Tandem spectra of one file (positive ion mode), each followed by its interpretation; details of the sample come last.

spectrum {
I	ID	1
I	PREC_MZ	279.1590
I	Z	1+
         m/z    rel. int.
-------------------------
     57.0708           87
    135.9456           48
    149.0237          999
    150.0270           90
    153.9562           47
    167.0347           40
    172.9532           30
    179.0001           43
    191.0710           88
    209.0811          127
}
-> C16H23O4+; most likely C16H22O4 as [M+H]+. No structure assigned. Estimated probability 1.00. Observed at 15.9 min. CE 30.
Annotated peaks: 209.0811 C11H13O4+ (C5H10 lost) | 191.0710 C11H11O3+ (C5H12O lost) | 167.0347 C8H7O4+ | 149.0237 C8H5O3+ | 57.0708 C4H9+
Structure candidates for C16H22O4 [M+H]+, most likely first: 30% Dibutyl phthalate, CCCCOC(=O)c1ccccc1C(=O)OCCCC | 9% Diisobutyl phthalate, CC(C)COC(=O)c1ccccc1C(=O)OCC(C)C | 61% something else

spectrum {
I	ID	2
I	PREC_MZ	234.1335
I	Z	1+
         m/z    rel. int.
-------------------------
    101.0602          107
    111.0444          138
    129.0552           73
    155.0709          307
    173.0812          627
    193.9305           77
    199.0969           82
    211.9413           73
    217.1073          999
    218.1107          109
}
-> Composition C10H20NO5+; not identified further. Estimated probability 1.00. Observed at 17.3 min. CE 30.
Annotated peaks: 217.1073 C10H17O5+ (NH3 lost) | 199.0969 C10H15O4+ (H2O + NH3 lost) | 173.0812 C8H13O4+ (C2H7NO lost) | 155.0709 C8H11O3+ (C2H9NO2 lost) | 129.0552 C6H9O3+ | 111.0444 C6H7O2+ | 101.0602 C5H9O2+

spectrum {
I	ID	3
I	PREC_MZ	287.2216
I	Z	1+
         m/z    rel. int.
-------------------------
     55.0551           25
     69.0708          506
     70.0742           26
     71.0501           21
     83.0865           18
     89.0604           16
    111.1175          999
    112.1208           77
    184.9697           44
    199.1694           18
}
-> Neutral formula C16H30O4 ([M+H]+); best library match 2,2,4-Trimethyl-1,3-pentadienol diisobutyrate, SMILES CC(C)C(=O)OCC(C)(C)C(OC(=O)C(C)C)C(C)C. Observed at 17.2 min. CE 30.
Annotated peaks: 111.1175 C8H15+ | 71.0501 C4H7O+ | 69.0708 C5H9+ | 55.0551 C4H7+

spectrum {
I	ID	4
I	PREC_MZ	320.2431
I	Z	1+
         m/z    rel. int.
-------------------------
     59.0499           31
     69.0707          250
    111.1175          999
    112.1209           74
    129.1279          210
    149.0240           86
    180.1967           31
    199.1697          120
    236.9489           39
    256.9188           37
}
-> C16H34NO5+; most likely C16H30O5 as [M+NH4]+. No structure assigned. Estimated probability 0.96. Observed at 16.3 min. CE 30.
Annotated peaks: 199.1697 C12H23O2+ | 129.1279 C8H17O+ | 111.1175 C8H15+ | 69.0707 C5H9+

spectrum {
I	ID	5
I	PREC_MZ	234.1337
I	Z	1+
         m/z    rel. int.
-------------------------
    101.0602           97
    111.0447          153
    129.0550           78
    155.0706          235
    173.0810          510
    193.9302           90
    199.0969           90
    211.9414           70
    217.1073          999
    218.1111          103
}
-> Composition C10H20NO5+; not identified further. Estimated probability 1.00. Observed at 16.4 min. CE 30.
Annotated peaks: 217.1073 C10H17O5+ (NH3 lost) | 199.0969 C10H15O4+ (H2O + NH3 lost) | 173.0810 C8H13O4+ (C2H7NO lost) | 155.0706 C8H11O3+ (C2H9NO2 lost) | 129.0550 C6H9O3+ | 111.0447 C6H7O2+ | 101.0602 C5H9O2+

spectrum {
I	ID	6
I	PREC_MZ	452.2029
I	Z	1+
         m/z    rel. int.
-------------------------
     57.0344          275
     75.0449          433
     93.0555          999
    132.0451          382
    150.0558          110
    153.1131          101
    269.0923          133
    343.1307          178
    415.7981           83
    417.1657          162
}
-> C21H30N3O8+; most likely C21H26N2O8 as [M+NH4]+. No structure assigned. Estimated probability 0.94. Observed at 17.5 min. CE 30.
Annotated peaks: 417.1657 C21H25N2O7+ (H2O + NH3 lost) | 343.1307 C18H19N2O5+ | 150.0558 C8H8NO2+ | 132.0451 C8H6NO+ | 93.0555 C3H9O3+ | 75.0449 C3H7O2+ | 57.0344 C3H5O+
Structure candidates for C21H26N2O8 [M+NH4]+, most likely first: 21% O=C(Nc1ccc(Cc2ccc(NC(=O)OCC(O)CO)cc2)cc1)OCC(O)CO (in silico) | 6% O=C(Nc1ccc(Cc2ccc(NC(=O)OC(CO)CO)cc2)cc1)OC(CO)CO | 73% something else

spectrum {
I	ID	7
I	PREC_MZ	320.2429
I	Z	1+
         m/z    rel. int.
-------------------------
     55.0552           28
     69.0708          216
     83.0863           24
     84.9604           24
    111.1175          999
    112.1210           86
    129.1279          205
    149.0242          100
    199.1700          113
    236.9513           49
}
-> C16H34NO5+; most likely C16H30O5 as [M+NH4]+. No structure assigned. Estimated probability 0.96. Observed at 16.9 min. CE 30.
Annotated peaks: 199.1700 C12H23O2+ | 129.1279 C8H17O+ | 111.1175 C8H15+ | 69.0708 C5H9+

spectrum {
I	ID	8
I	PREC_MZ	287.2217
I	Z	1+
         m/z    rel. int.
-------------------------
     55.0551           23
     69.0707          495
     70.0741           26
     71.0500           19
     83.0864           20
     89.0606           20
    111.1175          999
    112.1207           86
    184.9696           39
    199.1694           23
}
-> Putatively 2,2,4-Trimethyl-1,3-pentadienol diisobutyrate (C16H30O4, [M+H]+): CC(C)C(=O)OCC(C)(C)C(OC(=O)C(C)C)C(C)C Stereochemistry is not determined. Observed at 15.8 min. CE 30.
Annotated peaks: 111.1175 C8H15+ | 71.0500 C4H7O+ | 69.0707 C5H9+ | 55.0551 C4H7+

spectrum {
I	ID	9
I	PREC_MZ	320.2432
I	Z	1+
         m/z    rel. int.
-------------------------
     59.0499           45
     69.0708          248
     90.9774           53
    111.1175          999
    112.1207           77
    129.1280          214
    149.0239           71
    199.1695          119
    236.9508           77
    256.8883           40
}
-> C16H34NO5+; most likely C16H30O5 as [M+NH4]+. No structure assigned. Estimated probability 0.95. Observed at 15.4 min. CE 30.
Annotated peaks: 199.1695 C12H23O2+ | 129.1280 C8H17O+ | 111.1175 C8H15+ | 69.0708 C5H9+ | 59.0499 C3H7O+

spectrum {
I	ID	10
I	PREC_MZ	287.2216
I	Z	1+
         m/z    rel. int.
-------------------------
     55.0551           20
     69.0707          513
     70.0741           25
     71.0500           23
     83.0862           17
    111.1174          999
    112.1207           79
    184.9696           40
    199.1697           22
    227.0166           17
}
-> Putatively 2,2,4-Trimethyl-1,3-pentadienol diisobutyrate (C16H30O4, [M+H]+): CC(C)C(=O)OCC(C)(C)C(OC(=O)C(C)C)C(C)C. Observed at 15.5 min. CE 30.
Annotated peaks: 111.1174 C8H15+ | 71.0500 C4H7O+ | 69.0707 C5H9+ | 55.0551 C4H7+

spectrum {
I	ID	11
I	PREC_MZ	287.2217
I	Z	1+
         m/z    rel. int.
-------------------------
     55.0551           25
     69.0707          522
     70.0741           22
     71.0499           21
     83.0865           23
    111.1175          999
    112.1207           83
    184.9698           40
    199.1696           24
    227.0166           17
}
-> 2,2,4-Trimethyl-1,3-pentadienol diisobutyrate, C16H30O4, [M+H]+, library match (level 2). SMILES CC(C)C(=O)OCC(C)(C)C(OC(=O)C(C)C)C(C)C. Observed at 16.9 min. CE 30.
Annotated peaks: 111.1175 C8H15+ | 71.0499 C4H7O+ | 69.0707 C5H9+ | 55.0551 C4H7+

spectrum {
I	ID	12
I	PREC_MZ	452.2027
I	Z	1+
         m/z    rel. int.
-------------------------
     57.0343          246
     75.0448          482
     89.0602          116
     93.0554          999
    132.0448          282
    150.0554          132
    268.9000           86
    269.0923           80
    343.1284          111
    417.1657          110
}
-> C21H30N3O8+; most likely C21H26N2O8 as [M+NH4]+. No structure assigned. Estimated probability 0.92. Observed at 16.3 min. CE 30.
Annotated peaks: 417.1657 C21H25N2O7+ (H2O + NH3 lost) | 150.0554 C8H8NO2+ | 132.0448 C8H6NO+ | 93.0554 C3H9O3+ | 89.0602 C4H9O2+ | 75.0448 C3H7O2+ | 57.0343 C3H5O+
Structure candidates for C21H26N2O8 [M+NH4]+, most likely first: 21% O=C(Nc1ccc(Cc2ccc(NC(=O)OCC(O)CO)cc2)cc1)OCC(O)CO (in silico) | 6% O=C(Nc1ccc(Cc2ccc(NC(=O)OC(CO)CO)cc2)cc1)OC(CO)CO | 73% something else

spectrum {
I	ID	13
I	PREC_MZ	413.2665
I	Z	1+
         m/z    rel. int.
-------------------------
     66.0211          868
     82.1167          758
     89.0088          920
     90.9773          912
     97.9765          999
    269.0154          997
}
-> No confident match or formula. Observed at 16.9 min. CE 30.

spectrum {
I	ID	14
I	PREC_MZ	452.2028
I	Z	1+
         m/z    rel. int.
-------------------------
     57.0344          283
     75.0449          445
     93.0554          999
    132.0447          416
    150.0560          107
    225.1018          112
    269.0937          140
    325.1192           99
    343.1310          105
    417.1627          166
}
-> C21H30N3O8+; most likely C21H26N2O8 as [M+NH4]+. No structure assigned. Class: Benzene and substituted derivatives. Estimated probability 0.95. Observed at 16.9 min. CE 30.
Annotated peaks: 325.1192 C18H17N2O4+ | 150.0560 C8H8NO2+ | 132.0447 C8H6NO+ | 93.0554 C3H9O3+ | 75.0449 C3H7O2+ | 57.0344 C3H5O+
Structure candidates for C21H26N2O8 [M+NH4]+, most likely first: 21% O=C(Nc1ccc(Cc2ccc(NC(=O)OCC(O)CO)cc2)cc1)OCC(O)CO (in silico) | 6% O=C(Nc1ccc(Cc2ccc(NC(=O)OC(CO)CO)cc2)cc1)OC(CO)CO | 73% something else

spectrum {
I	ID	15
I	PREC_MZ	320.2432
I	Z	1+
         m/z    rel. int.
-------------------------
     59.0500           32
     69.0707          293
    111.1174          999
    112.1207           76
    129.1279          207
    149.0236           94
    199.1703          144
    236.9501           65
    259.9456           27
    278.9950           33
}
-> C16H34NO5+; most likely C16H30O5 as [M+NH4]+. No structure assigned. Estimated probability 0.96. Observed at 17.4 min. CE 30.
Annotated peaks: 199.1703 C12H23O2+ | 129.1279 C8H17O+ | 111.1174 C8H15+ | 69.0707 C5H9+

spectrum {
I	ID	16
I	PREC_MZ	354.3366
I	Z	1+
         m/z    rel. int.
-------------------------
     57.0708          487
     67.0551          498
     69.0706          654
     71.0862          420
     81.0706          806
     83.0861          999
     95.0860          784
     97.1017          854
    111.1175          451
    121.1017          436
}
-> Composition C22H44NO2+; not identified further. Estimated probability 1.00. Observed at 17.3 min. CE 30.
Annotated peaks: 121.1017 C9H13+ | 111.1175 C8H15+ | 97.1017 C7H13+ | 95.0860 C7H11+ | 83.0861 C6H11+ | 81.0706 C6H9+ | 71.0862 C5H11+ | 69.0706 C5H9+ | 67.0551 C5H7+ | 57.0708 C4H9+

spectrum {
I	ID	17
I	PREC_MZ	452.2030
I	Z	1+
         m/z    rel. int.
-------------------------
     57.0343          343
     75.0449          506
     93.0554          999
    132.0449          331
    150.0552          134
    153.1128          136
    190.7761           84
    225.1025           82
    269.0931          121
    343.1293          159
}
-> C21H30N3O8+; most likely C21H26N2O8 as [M+NH4]+. No structure assigned. Class: Benzene and substituted derivatives. Estimated probability 0.93. Observed at 16.0 min. CE 30.
Annotated peaks: 343.1293 C18H19N2O5+ | 225.1025 C14H13N2O+ | 150.0552 C8H8NO2+ | 132.0449 C8H6NO+ | 93.0554 C3H9O3+ | 75.0449 C3H7O2+ | 57.0343 C3H5O+
Structure candidates for C21H26N2O8 [M+NH4]+, most likely first: 21% O=C(Nc1ccc(Cc2ccc(NC(=O)OCC(O)CO)cc2)cc1)OCC(O)CO (in silico) | 6% O=C(Nc1ccc(Cc2ccc(NC(=O)OC(CO)CO)cc2)cc1)OC(CO)CO | 73% something else

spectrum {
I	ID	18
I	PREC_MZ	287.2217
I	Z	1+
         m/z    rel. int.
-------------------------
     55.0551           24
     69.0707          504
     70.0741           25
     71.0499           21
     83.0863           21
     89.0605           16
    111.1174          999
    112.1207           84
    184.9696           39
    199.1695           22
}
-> [M+H]+ of 2,2,4-Trimethyl-1,3-pentadienol diisobutyrate (C16H30O4); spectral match. CC(C)C(=O)OCC(C)(C)C(OC(=O)C(C)C)C(C)C. Observed at 16.1 min. CE 30.
Annotated peaks: 111.1174 C8H15+ | 71.0499 C4H7O+ | 69.0707 C5H9+ | 55.0551 C4H7+

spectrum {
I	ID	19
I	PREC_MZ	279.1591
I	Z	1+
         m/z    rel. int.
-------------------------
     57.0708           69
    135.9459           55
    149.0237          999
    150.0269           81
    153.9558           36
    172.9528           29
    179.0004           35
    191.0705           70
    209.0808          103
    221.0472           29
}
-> C16H23O4+; most likely C16H22O4 as [M+H]+. No structure assigned. Estimated probability 0.99. Observed at 15.3 min. CE 30.
Annotated peaks: 209.0808 C11H13O4+ (C5H10 lost) | 191.0705 C11H11O3+ (C5H12O lost) | 149.0237 C8H5O3+ | 57.0708 C4H9+
Structure candidates for C16H22O4 [M+H]+, most likely first: 30% Dibutyl phthalate, CCCCOC(=O)c1ccccc1C(=O)OCCCC | 9% Diisobutyl phthalate, CC(C)COC(=O)c1ccccc1C(=O)OCC(C)C | 61% something else

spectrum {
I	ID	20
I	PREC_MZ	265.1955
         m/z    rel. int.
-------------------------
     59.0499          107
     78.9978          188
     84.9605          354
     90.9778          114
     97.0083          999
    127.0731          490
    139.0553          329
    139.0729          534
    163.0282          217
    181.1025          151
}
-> No annotation. Observed at 16.0 min. CE 30.

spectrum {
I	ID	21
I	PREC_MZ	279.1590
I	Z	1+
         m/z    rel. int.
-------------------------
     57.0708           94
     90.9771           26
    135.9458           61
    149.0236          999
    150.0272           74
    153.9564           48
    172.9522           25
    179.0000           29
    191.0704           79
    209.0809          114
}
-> C16H23O4+; most likely C16H22O4 as [M+H]+. No structure assigned. Class: Benzene and substituted derivatives. Estimated probability 1.00. Observed at 16.7 min. CE 30.
Annotated peaks: 209.0809 C11H13O4+ (C5H10 lost) | 191.0704 C11H11O3+ (C5H12O lost) | 149.0236 C8H5O3+ | 57.0708 C4H9+
Structure candidates for C16H22O4 [M+H]+, most likely first: 30% Dibutyl phthalate, CCCCOC(=O)c1ccccc1C(=O)OCCCC | 9% Diisobutyl phthalate, CC(C)COC(=O)c1ccccc1C(=O)OCC(C)C | 61% something else

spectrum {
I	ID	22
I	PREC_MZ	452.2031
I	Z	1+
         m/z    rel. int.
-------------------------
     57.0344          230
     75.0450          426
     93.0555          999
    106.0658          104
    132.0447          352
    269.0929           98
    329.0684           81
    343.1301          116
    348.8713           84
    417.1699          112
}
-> C21H30N3O8+; most likely C21H26N2O8 as [M+NH4]+. No structure assigned. Class: Benzene and substituted derivatives. Estimated probability 0.93. Observed at 15.7 min. CE 30.
Annotated peaks: 343.1301 C18H19N2O5+ | 132.0447 C8H6NO+ | 106.0658 C7H8N+ | 93.0555 C3H9O3+ | 75.0450 C3H7O2+ | 57.0344 C3H5O+
Structure candidates for C21H26N2O8 [M+NH4]+, most likely first: 21% O=C(Nc1ccc(Cc2ccc(NC(=O)OCC(O)CO)cc2)cc1)OCC(O)CO (in silico) | 6% O=C(Nc1ccc(Cc2ccc(NC(=O)OC(CO)CO)cc2)cc1)OC(CO)CO | 73% something else

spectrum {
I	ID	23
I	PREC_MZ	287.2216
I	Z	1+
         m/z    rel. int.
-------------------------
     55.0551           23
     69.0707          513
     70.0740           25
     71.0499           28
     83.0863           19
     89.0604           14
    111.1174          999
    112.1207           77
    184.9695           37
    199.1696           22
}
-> Putatively 2,2,4-Trimethyl-1,3-pentadienol diisobutyrate (C16H30O4, [M+H]+): CC(C)C(=O)OCC(C)(C)C(OC(=O)C(C)C)C(C)C Isomers are not excluded. Observed at 17.5 min. CE 30.
Annotated peaks: 111.1174 C8H15+ | 71.0499 C4H7O+ | 69.0707 C5H9+ | 55.0551 C4H7+

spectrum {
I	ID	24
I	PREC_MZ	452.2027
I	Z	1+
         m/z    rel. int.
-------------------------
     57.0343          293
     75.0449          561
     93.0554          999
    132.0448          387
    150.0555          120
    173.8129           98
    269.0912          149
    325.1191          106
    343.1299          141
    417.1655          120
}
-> C21H30N3O8+; most likely C21H26N2O8 as [M+NH4]+. No structure assigned. Class: Benzene and substituted derivatives. Estimated probability 0.93. Observed at 17.2 min. CE 30.
Annotated peaks: 343.1299 C18H19N2O5+ | 325.1191 C18H17N2O4+ | 150.0555 C8H8NO2+ | 132.0448 C8H6NO+ | 93.0554 C3H9O3+ | 75.0449 C3H7O2+ | 57.0343 C3H5O+
Structure candidates for C21H26N2O8 [M+NH4]+, most likely first: 21% O=C(Nc1ccc(Cc2ccc(NC(=O)OCC(O)CO)cc2)cc1)OCC(O)CO (in silico) | 6% O=C(Nc1ccc(Cc2ccc(NC(=O)OC(CO)CO)cc2)cc1)OC(CO)CO | 73% something else

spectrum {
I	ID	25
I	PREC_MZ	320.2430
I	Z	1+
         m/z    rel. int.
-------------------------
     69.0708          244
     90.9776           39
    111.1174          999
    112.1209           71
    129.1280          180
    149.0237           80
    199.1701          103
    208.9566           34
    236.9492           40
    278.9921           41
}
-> C16H34NO5+; most likely C16H30O5 as [M+NH4]+. No structure assigned. Estimated probability 0.95. Observed at 17.7 min. CE 30.
Annotated peaks: 199.1701 C12H23O2+ | 129.1280 C8H17O+ | 111.1174 C8H15+ | 69.0708 C5H9+

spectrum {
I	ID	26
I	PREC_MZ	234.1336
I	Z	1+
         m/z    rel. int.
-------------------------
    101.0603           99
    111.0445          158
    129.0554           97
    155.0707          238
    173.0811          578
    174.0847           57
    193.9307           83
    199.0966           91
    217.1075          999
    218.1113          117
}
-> Composition C10H20NO5+; not identified further. Estimated probability 1.00. Observed at 17.7 min. CE 30.
Annotated peaks: 217.1075 C10H17O5+ (NH3 lost) | 199.0966 C10H15O4+ (H2O + NH3 lost) | 173.0811 C8H13O4+ (C2H7NO lost) | 155.0707 C8H11O3+ (C2H9NO2 lost) | 129.0554 C6H9O3+ | 111.0445 C6H7O2+ | 101.0603 C5H9O2+

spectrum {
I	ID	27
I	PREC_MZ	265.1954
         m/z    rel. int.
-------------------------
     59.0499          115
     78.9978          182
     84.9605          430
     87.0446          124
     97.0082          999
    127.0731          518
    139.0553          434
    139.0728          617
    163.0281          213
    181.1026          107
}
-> No confident match or formula. Observed at 16.4 min. CE 30.

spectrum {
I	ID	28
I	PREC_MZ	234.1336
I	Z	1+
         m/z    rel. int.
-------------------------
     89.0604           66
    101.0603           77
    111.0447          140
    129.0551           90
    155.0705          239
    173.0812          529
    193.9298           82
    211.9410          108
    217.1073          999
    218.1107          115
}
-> Composition C10H20NO5+; not identified further. Estimated probability 1.00. Observed at 15.3 min. CE 30.
Annotated peaks: 217.1073 C10H17O5+ (NH3 lost) | 173.0812 C8H13O4+ (C2H7NO lost) | 155.0705 C8H11O3+ (C2H9NO2 lost) | 129.0551 C6H9O3+ | 111.0447 C6H7O2+ | 101.0603 C5H9O2+ | 89.0604 C4H9O2+

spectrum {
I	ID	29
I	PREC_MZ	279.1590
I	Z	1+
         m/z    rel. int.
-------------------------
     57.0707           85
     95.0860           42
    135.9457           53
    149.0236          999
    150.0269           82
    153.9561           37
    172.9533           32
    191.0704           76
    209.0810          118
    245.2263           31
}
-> C16H23O4+; most likely C16H22O4 as [M+H]+. No structure assigned. Class: Benzene and substituted derivatives. Estimated probability 0.93. Observed at 15.6 min. CE 30.
Annotated peaks: 209.0810 C11H13O4+ (C5H10 lost) | 191.0704 C11H11O3+ (C5H12O lost) | 149.0236 C8H5O3+ | 95.0860 C7H11+ | 57.0707 C4H9+
Structure candidates for C16H22O4 [M+H]+, most likely first: 5% 2-O-pentan-2-yl 1-O-propyl benzene-1,2-dicarboxylate, CCCOC(=O)c1ccccc1C(=O)OC(C)CCC | 4% Dibutyl phthalate, CCCCOC(=O)c1ccccc1C(=O)OCCCC | 3% Diisobutyl phthalate, CC(C)COC(=O)c1ccccc1C(=O)OCC(C)C | 88% something else

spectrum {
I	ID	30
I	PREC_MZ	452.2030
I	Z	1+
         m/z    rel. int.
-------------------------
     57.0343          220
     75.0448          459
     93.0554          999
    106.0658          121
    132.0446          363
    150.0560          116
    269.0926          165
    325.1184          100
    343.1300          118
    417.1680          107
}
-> C21H30N3O8+; most likely C21H26N2O8 as [M+NH4]+. No structure assigned. Estimated probability 0.94. Observed at 15.4 min. CE 30.
Annotated peaks: 343.1300 C18H19N2O5+ | 325.1184 C18H17N2O4+ | 150.0560 C8H8NO2+ | 132.0446 C8H6NO+ | 106.0658 C7H8N+ | 93.0554 C3H9O3+ | 75.0448 C3H7O2+ | 57.0343 C3H5O+
Structure candidates for C21H26N2O8 [M+NH4]+, most likely first: 21% O=C(Nc1ccc(Cc2ccc(NC(=O)OCC(O)CO)cc2)cc1)OCC(O)CO (in silico) | 6% O=C(Nc1ccc(Cc2ccc(NC(=O)OC(CO)CO)cc2)cc1)OC(CO)CO | 73% something else

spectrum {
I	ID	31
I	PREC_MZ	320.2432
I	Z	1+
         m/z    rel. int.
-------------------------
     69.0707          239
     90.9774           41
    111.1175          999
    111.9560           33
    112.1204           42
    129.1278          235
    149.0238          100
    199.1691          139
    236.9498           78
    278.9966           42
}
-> C16H34NO5+; most likely C16H30O5 as [M+NH4]+. No structure assigned. Estimated probability 0.95. Observed at 16.6 min. CE 30.
Annotated peaks: 199.1691 C12H23O2+ | 129.1278 C8H17O+ | 111.1175 C8H15+ | 69.0707 C5H9+

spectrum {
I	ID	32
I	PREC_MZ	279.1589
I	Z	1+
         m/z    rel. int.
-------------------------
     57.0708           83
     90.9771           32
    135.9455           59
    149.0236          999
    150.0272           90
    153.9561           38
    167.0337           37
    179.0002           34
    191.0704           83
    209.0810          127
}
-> C16H23O4+; most likely C16H22O4 as [M+H]+. No structure assigned. Estimated probability 0.99. Observed at 17.0 min. CE 30.
Annotated peaks: 209.0810 C11H13O4+ (C5H10 lost) | 191.0704 C11H11O3+ (C5H12O lost) | 149.0236 C8H5O3+ | 57.0708 C4H9+
Structure candidates for C16H22O4 [M+H]+, most likely first: 30% Dibutyl phthalate, CCCCOC(=O)c1ccccc1C(=O)OCCCC | 9% Diisobutyl phthalate, CC(C)COC(=O)c1ccccc1C(=O)OCC(C)C | 61% something else

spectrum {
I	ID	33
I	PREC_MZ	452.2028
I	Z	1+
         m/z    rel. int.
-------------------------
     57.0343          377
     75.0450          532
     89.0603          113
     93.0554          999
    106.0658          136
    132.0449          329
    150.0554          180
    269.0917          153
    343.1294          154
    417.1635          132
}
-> C21H30N3O8+; most likely C21H26N2O8 as [M+NH4]+. No structure assigned. Estimated probability 0.92. Observed at 16.6 min. CE 30.
Annotated peaks: 343.1294 C18H19N2O5+ | 150.0554 C8H8NO2+ | 132.0449 C8H6NO+ | 106.0658 C7H8N+ | 93.0554 C3H9O3+ | 89.0603 C4H9O2+ | 75.0450 C3H7O2+ | 57.0343 C3H5O+
Structure candidates for C21H26N2O8 [M+NH4]+, most likely first: 21% O=C(Nc1ccc(Cc2ccc(NC(=O)OCC(O)CO)cc2)cc1)OCC(O)CO (in silico) | 6% O=C(Nc1ccc(Cc2ccc(NC(=O)OC(CO)CO)cc2)cc1)OC(CO)CO | 73% something else

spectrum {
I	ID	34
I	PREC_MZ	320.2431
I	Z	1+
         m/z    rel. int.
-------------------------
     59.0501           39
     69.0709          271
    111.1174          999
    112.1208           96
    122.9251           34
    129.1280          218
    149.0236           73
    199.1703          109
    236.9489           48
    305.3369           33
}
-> C16H34NO5+; most likely C16H30O5 as [M+NH4]+. No structure assigned. Estimated probability 0.95. Observed at 17.2 min. CE 30.
Annotated peaks: 199.1703 C12H23O2+ | 129.1280 C8H17O+ | 111.1174 C8H15+ | 69.0709 C5H9+

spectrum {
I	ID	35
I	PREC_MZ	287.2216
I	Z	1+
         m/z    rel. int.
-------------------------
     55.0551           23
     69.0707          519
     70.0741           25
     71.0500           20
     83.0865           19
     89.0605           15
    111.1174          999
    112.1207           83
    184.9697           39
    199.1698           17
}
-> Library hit: 2,2,4-Trimethyl-1,3-pentadienol diisobutyrate; C16H30O4; [M+H]+; CC(C)C(=O)OCC(C)(C)C(OC(=O)C(C)C)C(C)C. A positional isomer or stereoisomer could give the same spectrum. Observed at 16.3 min. CE 30.
Annotated peaks: 111.1174 C8H15+ | 71.0500 C4H7O+ | 69.0707 C5H9+ | 55.0551 C4H7+

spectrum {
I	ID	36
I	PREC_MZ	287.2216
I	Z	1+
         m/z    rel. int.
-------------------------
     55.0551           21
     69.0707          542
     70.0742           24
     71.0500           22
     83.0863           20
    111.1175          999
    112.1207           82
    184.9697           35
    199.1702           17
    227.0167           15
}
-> [M+H]+ of 2,2,4-Trimethyl-1,3-pentadienol diisobutyrate (C16H30O4); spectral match. CC(C)C(=O)OCC(C)(C)C(OC(=O)C(C)C)C(C)C No standard was run, so an isomer is possible. Observed at 16.6 min. CE 30.
Annotated peaks: 111.1175 C8H15+ | 71.0500 C4H7O+ | 69.0707 C5H9+ | 55.0551 C4H7+

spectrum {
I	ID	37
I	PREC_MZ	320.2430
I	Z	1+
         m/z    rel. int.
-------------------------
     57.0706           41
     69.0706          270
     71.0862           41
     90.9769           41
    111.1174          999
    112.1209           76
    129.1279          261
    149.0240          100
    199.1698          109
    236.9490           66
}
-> C16H34NO5+; most likely C16H30O5 as [M+NH4]+. No structure assigned. Estimated probability 0.96. Observed at 16.0 min. CE 30.
Annotated peaks: 199.1698 C12H23O2+ | 129.1279 C8H17O+ | 111.1174 C8H15+ | 71.0862 C5H11+ | 69.0706 C5H9+ | 57.0706 C4H9+

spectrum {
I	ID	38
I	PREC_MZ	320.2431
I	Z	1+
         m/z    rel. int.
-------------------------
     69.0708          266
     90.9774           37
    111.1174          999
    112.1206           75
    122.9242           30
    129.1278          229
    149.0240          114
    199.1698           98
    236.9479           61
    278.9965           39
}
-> C16H34NO5+; most likely C16H30O5 as [M+NH4]+. No structure assigned. Estimated probability 0.95. Observed at 15.7 min. CE 30.
Annotated peaks: 199.1698 C12H23O2+ | 129.1278 C8H17O+ | 111.1174 C8H15+ | 69.0708 C5H9+

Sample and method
Study organism: Reticulitermes speratus
Mass spectrometer: Q Exactive
This injection: tissue: Worker midgut content; organism: Reticulitermes speratus; isolate: WMC_MT548
